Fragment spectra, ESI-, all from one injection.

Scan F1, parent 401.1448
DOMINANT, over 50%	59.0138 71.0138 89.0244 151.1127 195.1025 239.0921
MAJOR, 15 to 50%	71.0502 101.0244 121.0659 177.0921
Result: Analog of loganic acid (CC1C(O)CC2C(C(=O)O)=COC(OC3OC(CO)C(O)C(O)C3O)C21); mass difference +26.0157, +C2H2. Ion C18H25O10-, neutral C18H26O10. Treat the relationship as a lead only. Energy setting: 27.5.
Peak assignments: m/z 239.0921 C12H15O5-; m/z 195.1025 C11H15O3-; m/z 177.0921 C11H13O2-; m/z 121.0659 C8H9O-; m/z 101.0244 C4H5O3-; m/z 89.0244 C3H5O3-; m/z 71.0502 C4H7O-; m/z 71.0138 C3H3O2-; m/z 59.0138 C2H3O2-

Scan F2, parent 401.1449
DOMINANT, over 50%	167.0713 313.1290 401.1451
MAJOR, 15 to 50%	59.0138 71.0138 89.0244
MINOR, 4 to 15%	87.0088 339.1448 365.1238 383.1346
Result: Ion C18H25O10-, likely [M-H]- of C18H26O10; structure open. Estimated probability 0.92. Energy setting: 27.5.
Peak assignments: m/z 401.1451 precursor; m/z 383.1346 C18H23O9-; m/z 365.1238 C18H21O8-; m/z 339.1448 C17H23O7-; m/z 313.1290 C15H21O7-; m/z 167.0713 C9H11O3-; m/z 89.0244 C3H5O3-; m/z 87.0088 C3H3O3-; m/z 71.0138 C3H3O2-; m/z 59.0138 C2H3O2-

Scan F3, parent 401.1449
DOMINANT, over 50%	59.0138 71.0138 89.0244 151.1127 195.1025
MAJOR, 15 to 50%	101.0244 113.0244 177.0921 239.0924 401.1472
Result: Ion C18H25O10-, likely [M-H]- of C18H26O10; structure open. Estimated probability 1.00. Energy setting: 27.5.
Peak assignments: m/z 401.1472 precursor; m/z 239.0924 C12H15O5-; m/z 195.1025 C11H15O3-; m/z 177.0921 C11H13O2-; m/z 151.1127 C10H15O-; m/z 113.0244 C5H5O3-; m/z 101.0244 C4H5O3-; m/z 89.0244 C3H5O3-; m/z 71.0138 C3H3O2-; m/z 59.0138 C2H3O2-

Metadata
Source given for the study: Camellia sinensis
MS platform: Q Exactive
Dataset: Reference metabolome of Camellia sinensis, several tissues, redundant spectra removed
